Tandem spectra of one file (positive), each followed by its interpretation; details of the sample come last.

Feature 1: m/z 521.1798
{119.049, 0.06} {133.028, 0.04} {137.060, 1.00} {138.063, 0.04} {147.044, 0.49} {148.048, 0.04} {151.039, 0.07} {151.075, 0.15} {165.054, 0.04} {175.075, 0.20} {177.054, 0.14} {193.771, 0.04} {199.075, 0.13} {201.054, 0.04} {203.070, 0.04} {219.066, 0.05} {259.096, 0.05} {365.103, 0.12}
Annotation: Likely formula C29H28O9 ([M+H]+, ion C29H29O9+). It comes off at 4.4 min.
Annotated peaks: 365.103 C21H17O6+ | 259.096 C15H15O4+ | 201.054 C12H9O3+ | 199.075 C13H11O2+ | 177.054 C10H9O3+ | 175.075 C11H11O2+ | 165.054 C9H9O3+ | 151.075 C9H11O2+ | 151.039 C8H7O3+ | 147.044 C9H7O2+ | 137.060 C8H9O2+ | 119.049 C8H7O+

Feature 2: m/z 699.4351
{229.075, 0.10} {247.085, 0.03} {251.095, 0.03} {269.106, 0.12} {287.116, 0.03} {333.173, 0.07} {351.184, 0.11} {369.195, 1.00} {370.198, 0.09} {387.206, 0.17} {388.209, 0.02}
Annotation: Not annotated. It comes off at 4.4 min.

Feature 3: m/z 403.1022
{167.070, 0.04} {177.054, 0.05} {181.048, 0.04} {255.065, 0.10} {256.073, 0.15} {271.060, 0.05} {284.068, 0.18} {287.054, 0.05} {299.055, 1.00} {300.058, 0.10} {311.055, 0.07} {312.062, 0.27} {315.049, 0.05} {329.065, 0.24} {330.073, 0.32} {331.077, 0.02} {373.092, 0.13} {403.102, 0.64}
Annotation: Likely formula C20H18O9 ([M+H]+, ion C20H19O9+). Likely class: Flavonoids. It comes off at 4.5 min.
Annotated peaks: 403.102 precursor | 373.092 C19H17O8+ (CH2O lost) | 330.073 C17H14O7+• | 329.065 C17H13O7+ (C3H6O2 lost) | 315.049 C16H11O7+ (C4H8O2 lost) | 312.062 C17H12O6+• | 311.055 C17H11O6+ (C3H8O3 lost) | 299.055 C16H11O6+ | 287.054 C15H11O6+ | 284.068 C16H12O5+• | 271.060 C15H11O5+ | 256.073 C15H12O4+• | 255.065 C15H11O4+ | 177.054 C10H9O3+ | 167.070 C9H11O3+

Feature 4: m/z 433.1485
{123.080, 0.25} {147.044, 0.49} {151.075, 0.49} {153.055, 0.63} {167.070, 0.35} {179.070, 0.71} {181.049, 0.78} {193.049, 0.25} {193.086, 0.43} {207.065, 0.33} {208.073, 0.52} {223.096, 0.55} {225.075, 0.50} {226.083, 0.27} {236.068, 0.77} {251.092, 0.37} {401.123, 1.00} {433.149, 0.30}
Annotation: Likely formula C22H24O9 ([M+H]+, ion C22H25O9+). It comes off at 4.5 min.
Annotated peaks: 433.149 precursor | 401.123 C21H21O8+ (CH4O lost) | 251.092 C13H15O5+ | 236.068 C12H12O5+• | 226.083 C11H14O5+• | 225.075 C11H13O5+ | 223.096 C12H15O4+ | 208.073 C11H12O4+• | 207.065 C11H11O4+ | 193.086 C11H13O3+ | 193.049 C10H9O4+ | 181.049 C9H9O4+ | 179.070 C10H11O3+ | 167.070 C9H11O3+ | 153.055 C8H9O3+ | 151.075 C9H11O2+ | 147.044 C9H7O2+ | 123.080 C8H11O+
Possible structures for C22H24O9 [M+H]+ (probability): 0.12 COc1cc(C(=O)C(CO)Oc2c(OC)cc(C=CC=O)cc2OC)cc(OC)c1O (in silico) | 0.11 COc1cc(C(C)=O)ccc1OC(CO)C(=O)c1cc(OC)c(OC(C)=O)c(OC)c1 | 0.77 not listed

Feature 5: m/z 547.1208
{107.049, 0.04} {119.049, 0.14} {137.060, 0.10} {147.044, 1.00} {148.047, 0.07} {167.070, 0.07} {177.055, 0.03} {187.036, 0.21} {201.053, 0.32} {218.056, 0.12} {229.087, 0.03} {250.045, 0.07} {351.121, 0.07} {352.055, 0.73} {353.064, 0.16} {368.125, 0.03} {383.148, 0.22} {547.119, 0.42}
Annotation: Likely formula C27H24O11 ([M+Na]+, ion C27H24NaO11+). It comes off at 4.6 min.
Annotated peaks: 547.119 precursor | 353.064 C17H14NaO7+ | 352.055 C17H13NaO7+• | 351.121 C19H20NaO5+ | 218.056 C10H11NaO4+• | 201.053 C10H10NaO3+ | 187.036 C9H8NaO3+ | 167.070 C9H11O3+ | 147.044 C9H7O2+ | 137.060 C8H9O2+ | 119.049 C8H7O+ | 107.049 C7H7O+

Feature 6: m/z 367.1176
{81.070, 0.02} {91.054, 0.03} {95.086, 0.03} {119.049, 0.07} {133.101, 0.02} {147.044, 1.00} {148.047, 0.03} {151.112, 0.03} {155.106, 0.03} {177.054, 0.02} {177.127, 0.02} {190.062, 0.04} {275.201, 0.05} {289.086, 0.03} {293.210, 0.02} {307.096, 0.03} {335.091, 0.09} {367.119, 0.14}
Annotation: Ion formula probably C21H19O6+. It comes off at 4.6 min.
Annotated peaks: 367.119 precursor | 335.091 C20H15O5+ (CH4O lost) | 147.044 C9H7O2+ | 119.049 C8H7O+

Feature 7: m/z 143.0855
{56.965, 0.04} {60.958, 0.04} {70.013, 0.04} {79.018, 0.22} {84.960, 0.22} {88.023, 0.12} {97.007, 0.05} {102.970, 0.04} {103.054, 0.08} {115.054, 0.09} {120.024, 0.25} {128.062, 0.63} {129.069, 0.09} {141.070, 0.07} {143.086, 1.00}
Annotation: Composition C11H11+; not identified further. Possibly formed in the source. It comes off at 4.6 min.
Annotated peaks: 143.086 precursor | 129.069 C10H9+ (CH2 lost) | 128.062 C10H8+• | 115.054 C9H7+ (C2H4 lost) | 103.054 C8H7+ (C3H4 lost)

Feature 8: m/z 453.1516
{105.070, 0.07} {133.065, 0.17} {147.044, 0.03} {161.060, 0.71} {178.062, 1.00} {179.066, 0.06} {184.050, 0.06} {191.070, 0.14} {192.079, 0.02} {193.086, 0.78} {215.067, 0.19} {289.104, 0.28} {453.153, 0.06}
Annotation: Likely formula C23H26O8 ([M+Na]+, ion C23H26NaO8+). It comes off at 4.6 min.
Annotated peaks: 453.153 precursor | 289.104 C14H18NaO5+ | 215.067 C11H12NaO3+ | 193.086 C11H13O3+ | 191.070 C11H11O3+ | 178.062 C10H10O3+• | 161.060 C10H9O2+ | 133.065 C9H9O+ | 105.070 C8H9+
Possible structures for C23H26O8 [M+Na]+ (probability): 0.14 COc1cc(C=CCOC(=O)C=Cc2ccc(O)cc2)cc(OC)c1OC(CO)CO (in silico) | 0.86 not listed

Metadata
Source given for the study: C57BL/6N
Acquired on: Q Exactive
Study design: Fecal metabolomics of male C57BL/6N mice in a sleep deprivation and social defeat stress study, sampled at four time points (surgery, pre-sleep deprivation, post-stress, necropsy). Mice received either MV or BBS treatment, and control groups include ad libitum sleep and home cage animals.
Material: rodent bedding
Method: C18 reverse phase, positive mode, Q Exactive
Extract: methanol-water (1:1)
Time: post stress
Latitude and longitude as deposited: 42.06 N, 87.67 W
Study: ONR Primary - Stool
Tags: sleep, GNPS, ONR, Stool, Metabolomics
